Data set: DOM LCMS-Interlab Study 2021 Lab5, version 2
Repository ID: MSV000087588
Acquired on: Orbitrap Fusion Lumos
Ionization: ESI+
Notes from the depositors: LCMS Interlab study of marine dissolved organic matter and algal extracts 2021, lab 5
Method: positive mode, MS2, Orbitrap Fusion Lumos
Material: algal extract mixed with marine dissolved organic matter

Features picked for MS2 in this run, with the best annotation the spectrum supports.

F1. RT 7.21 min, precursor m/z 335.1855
235.1328 / 100 C14H19O3+, 319.1537 / 50 C18H23O5+ (loss of CH4), 151.0752 / 44 C9H11O2+, 259.1328 / 36 C16H19O3+ (loss of C3H8O2), 97.0281 / 34 C5H5O2+, 231.1378 / 28 C15H19O2+, 277.1433 / 27 C16H21O4+ (loss of C3H6O), 291.1590 / 26 C17H23O4+ (loss of C2H4O), 107.0853 / 26 C8H11+, 319.1900 / 25
Ion formula C19H27O5+; adduct and structure open.

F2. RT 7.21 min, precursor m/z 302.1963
253.1433 / 100 C14H21O4+ (loss of CH7NO), 207.1379 / 98 C13H19O2+ (loss of C2H9NO3), 235.1328 / 78 C14H19O3+ (loss of CH9NO2), 189.1273 / 51 C13H17O+, 67.0542 / 45 C5H7+, 217.1223 / 42 C14H17O2+ (loss of CH11NO3), 151.0754 / 32 C9H11O2+, 171.1169 / 25 C13H15+, 147.1168 / 24 C11H15+, 123.0805 / 22 C8H11O+
Ion formula C15H28NO5+; adduct and structure open.

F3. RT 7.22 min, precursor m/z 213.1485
57.0334 / 100 C3H5O+, 121.1009 / 48 C9H13+ (loss of C3H8O3), 195.1378 / 39 C12H19O2+ (loss of H2O), 93.0696 / 36 C7H9+, 119.0853 / 32 C9H11+ (loss of C3H10O3), 123.0802 / 28 C8H11O+ (loss of C4H10O2), 157.1010 / 28, 153.0908 / 24 C9H13O2+ (loss of C3H8O), 107.0853 / 23 C8H11+, 185.0959 / 23
Ion formula C12H21O3+; adduct and structure open.

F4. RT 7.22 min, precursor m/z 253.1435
235.1327 / 100 C14H19O3+ (loss of H2O), 253.1433 / 25 C14H21O4+ precursor, 123.0801 / 25 C8H11O+, 95.0852 / 18 C7H11+, 111.0438 / 17 C6H7O2+, 151.0751 / 16 C9H11O2+, 105.0696 / 16 C8H9+, 207.1377 / 15 C13H19O2+ (loss of CH2O2), 119.0852 / 14 C9H11+, 217.1220 / 13 C14H17O2+ (loss of 2 H2O)
Ion formula C14H21O4+; adduct and structure open. Possibly an in-source product of F2.

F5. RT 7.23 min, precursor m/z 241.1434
111.0440 / 100 C6H7O2+, 153.1273 / 79 C10H17O+ (loss of C3H4O3), 181.1222 / 67 C11H17O2+ (loss of C2H4O2), 163.1117 / 61 C11H15O+ (loss of C2H6O3), 83.0490 / 49 C5H7O+, 191.1065 / 36 C12H15O2+ (loss of CH6O2), 227.1276 / 32 C12H19O4+ (loss of CH2), 135.1167 / 32 C10H15+, 93.0698 / 30 C7H9+, 111.0803 / 30 C7H11O+
Ion formula C13H21O4+; adduct and structure open.
Ranked candidates for C13H20O4 [M+H]+: methyl 7-(3-hydroxy-5-oxocyclopenten-1-yl)heptanoate, COC(=O)CCCCCCC1=CC(O)CC1=O 0.09 | methyl 7-(2,5-dioxocyclopentyl)heptanoate, COC(=O)CCCCCCC1C(=O)CCC1=O 0.09 | methyl 7-(2-methyl-5-oxo-2H-furan-4-yl)heptanoate, COC(=O)CCCCCCC1=CC(C)OC1=O 0.04 | methyl 7-(4-hydroxy-5-oxocyclopenten-1-yl)heptanoate, COC(=O)CCCCCCC1=CCC(O)C1=O 0.04 | not listed 0.74

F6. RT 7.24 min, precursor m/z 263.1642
263.1641 / 100 C16H23O3+ precursor, 161.0961 / 21 C11H13O+, 147.0804 / 19 C10H11O+, 189.0909 / 18 C12H13O2+ (loss of C4H10O), 203.1066 / 17 C13H15O2+ (loss of C3H8O), 119.0855 / 16 C9H11+, 133.1011 / 14 C10H13+, 245.1535 / 12 C16H21O2+ (loss of H2O), 203.1430 / 12 C14H19O+ (loss of C2H4O2), 207.1015 / 11 C12H15O3+ (loss of C4H8)
Ion formula C16H23O3+; adduct and structure open.

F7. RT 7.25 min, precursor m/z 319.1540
319.1523 / 100 C18H23O5+ precursor, 155.0696 / 41 C8H11O3+, 301.1419 / 35 C18H21O4+ (loss of H2O), 259.1317 / 34 C16H19O3+ (loss of C2H4O2), 273.1473 / 32 C17H21O3+ (loss of CH2O2), 213.1265 / 27 C15H17O+, 95.0486 / 24 C6H7O+, 241.1211 / 22 C16H17O2+ (loss of C2H6O3), 199.1109 / 22 C14H15O+, 171.1160 / 20 C13H15+
Ion formula C18H23O5+; adduct and structure open.

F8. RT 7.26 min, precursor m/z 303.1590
303.1582 / 100 C18H23O4+ precursor, 243.1373 / 38 C16H19O2+ (loss of C2H4O2), 257.1280 / 27, 257.1529 / 27 C17H21O2+ (loss of CH2O2), 285.1477 / 25 C18H21O3+ (loss of H2O), 69.0332 / 23 C4H5O+, 243.1009 / 19 C15H15O3+ (loss of C3H8O), 173.0956 / 18 C12H13O+, 197.1320 / 17 C15H17+, 229.1217 / 17 C15H17O2+ (loss of C3H6O2)
Ion formula C18H23O4+; adduct and structure open.

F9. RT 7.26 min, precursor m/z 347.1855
347.1838 / 100 C20H27O5+ precursor, 329.1732 / 43 C20H25O4+ (loss of H2O), 329.1368 / 26, 301.1419 / 24 C18H21O4+ (loss of C2H6O), 287.1630 / 24 C18H23O3+ (loss of C2H4O2), 287.1265 / 24 C17H19O4+ (loss of C3H8O), 301.1783 / 22 C19H25O3+ (loss of CH2O2), 241.1212 / 21 C16H17O2+, 269.1524 / 19 C18H21O2+ (loss of C2H6O3), 227.1055 / 19 C15H15O2+
Ion formula C20H27O5+; adduct and structure open.

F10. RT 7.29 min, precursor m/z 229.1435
179.1067 / 100 C11H15O2+ (loss of CH6O2), 151.1118 / 85 C10H15O+ (loss of C2H6O3), 133.1012 / 61 C10H13+ (loss of C2H8O4), 211.1328 / 18 C12H19O3+ (loss of H2O), 109.1012 / 18 C8H13+, 105.0698 / 14 C8H9+, 161.0961 / 13 C11H13O+ (loss of CH8O3), 107.0855 / 11 C8H11+, 119.0855 / 9 C9H11+, 81.0698 / 9 C6H9+
Ion C12H21O4+, likely [M+H]+ of C12H20O4; structure open.

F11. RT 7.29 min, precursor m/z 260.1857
211.1328 / 100 C12H19O3+ (loss of CH7NO), 183.1379 / 76 C11H19O2+ (loss of C2H7NO2), 165.1273 / 18 C11H17O+ (loss of C2H9NO3), 147.1168 / 15 C11H15+, 107.0855 / 9 C8H11+, 111.0804 / 9 C7H11O+, 57.0335 / 7 C3H5O+, 193.1223 / 7 C12H17O2+ (loss of CH9NO2), 151.1117 / 7 C10H15O+, 81.0697 / 7 C6H9+
Ion formula C13H26NO4+; adduct and structure open.

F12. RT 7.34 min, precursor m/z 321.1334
217.0493 / 100 C12H9O4+, 289.1068 / 50 C16H17O5+ (loss of CH4O), 321.1324 / 25 C17H21O6+ precursor, 303.1587 / 15, 275.1638 / 12, 243.1377 / 11 C16H19O2+ (loss of CH2O4), 261.1483 / 10, 257.1533 / 9, 173.0960 / 9 C12H13O+, 201.0909 / 7 C13H13O2+
Ion C17H21O6+, likely [M+H]+ of C17H20O6; structure open.

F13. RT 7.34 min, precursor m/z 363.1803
363.1779 / 100 C20H27O6+ precursor, 345.1679 / 48 C20H25O5+ (loss of H2O), 285.1471 / 27 C18H21O3+ (loss of C2H6O3), 303.1573 / 27, 317.1729 / 26, 299.1623 / 21, 327.1572 / 21, 257.1523 / 20 C17H21O2+, 331.1522 / 19, 271.1314 / 19 C17H19O3+ (loss of C3H8O3)
Ion formula C20H27O6+; adduct and structure open.

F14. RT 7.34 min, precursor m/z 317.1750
251.1276 / 100 C14H19O4+ (loss of C5H6), 191.1065 / 34 C12H15O2+, 209.1170 / 29 C12H17O3+, 219.1014 / 28 C13H15O3+ (loss of C6H10O), 177.0909 / 26 C11H13O2+, 237.1119 / 16 C13H17O4+ (loss of C6H8), 195.1014 / 14 C11H15O3+, 163.1116 / 9 C11H15O+, 173.0960 / 9 C12H13O+, 283.1537 / 8
Ion formula probably C19H25O4+. May be an in-source fragment of F13.

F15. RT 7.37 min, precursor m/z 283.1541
177.0908 / 100 C11H13O2+, 251.1276 / 99 C14H19O4+ (loss of CH4O), 223.1327 / 94 C13H19O3+ (loss of C2H4O2), 149.0959 / 77 C10H13O+, 191.1064 / 67 C12H15O2+ (loss of C3H8O3), 219.1013 / 61 C13H15O3+ (loss of C2H8O2), 205.1221 / 52 C13H17O2+ (loss of C2H6O3), 283.1532 / 51 C15H23O5+ precursor, 173.0959 / 40 C12H13O+, 209.1170 / 39 C12H17O3+ (loss of C3H6O2)
Ion formula C15H23O5+; adduct and structure open.

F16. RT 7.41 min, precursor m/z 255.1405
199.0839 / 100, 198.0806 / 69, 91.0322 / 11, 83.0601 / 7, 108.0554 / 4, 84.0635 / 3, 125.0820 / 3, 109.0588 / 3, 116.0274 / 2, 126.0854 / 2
No confident match or formula.

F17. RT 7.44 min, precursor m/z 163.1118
163.1118 / 100 C11H15O+ precursor, 105.0333 / 45 C7H5O+ (loss of C4H10), 105.0697 / 21 C8H9+ (loss of C3H6O), 107.0854 / 21 C8H11+ (loss of C3H4O), 93.0697 / 19 C7H9+ (loss of C4H6O), 145.1011 / 17 C11H13+ (loss of H2O), 91.0541 / 16 C7H7+ (loss of C4H8O), 79.0540 / 13 C6H7+ (loss of C5H8O), 135.0804 / 12 C9H11O+ (loss of C2H4), 117.0697 / 12 C9H9+ (loss of C2H6O)
Ion formula C11H15O+; adduct and structure open.

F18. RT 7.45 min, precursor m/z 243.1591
95.0490 / 100 C6H7O+, 211.1329 / 77 C12H19O3+ (loss of CH4O), 193.1224 / 56 C12H17O2+ (loss of CH6O2), 161.1325 / 51 C12H17+ (loss of CH6O4), 99.0439 / 43 C5H7O2+, 147.1168 / 42 C11H15+ (loss of C2H8O4), 243.1592 / 41 C13H23O4+ precursor, 107.0854 / 35 C8H11+, 95.0853 / 34 C7H11+, 81.0697 / 29 C6H9+
Ion C13H23O4+, likely [M+H]+ of C13H22O4; structure open.

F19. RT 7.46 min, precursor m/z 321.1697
321.1685 / 100 C18H25O5+ precursor, 303.1584 / 46 C18H23O4+ (loss of H2O), 275.1635 / 27 C17H23O3+ (loss of CH2O2), 243.1375 / 26 C16H19O2+ (loss of C2H6O3), 261.1479 / 26 C16H21O3+ (loss of C2H4O2), 173.0956 / 19 C12H13O+, 257.1530 / 19 C17H21O2+ (loss of CH2O2 + H2O), 261.1116 / 18 C15H17O4+ (loss of C3H8O), 215.1426 / 18 C15H19O+, 145.1007 / 18 C11H13+
Ion C18H25O5+, likely [M+H]+ of C18H24O5; structure open.

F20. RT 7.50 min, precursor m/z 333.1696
333.1683 / 100 C19H25O5+ precursor, 315.1576 / 36 C19H23O4+ (loss of H2O), 273.1474 / 25 C17H21O3+ (loss of C2H4O2), 287.1630 / 23 C18H23O3+ (loss of CH2O2), 255.1370 / 21 C17H19O2+ (loss of C2H6O3), 231.1006 / 20 C14H15O3+, 153.0540 / 18 C8H9O3+, 273.1110 / 17 C16H17O4+ (loss of C3H8O), 269.1525 / 16 C18H21O2+ (loss of CH2O2 + H2O), 213.1265 / 16 C15H17O+
Ion formula C19H25O5+; adduct and structure open.
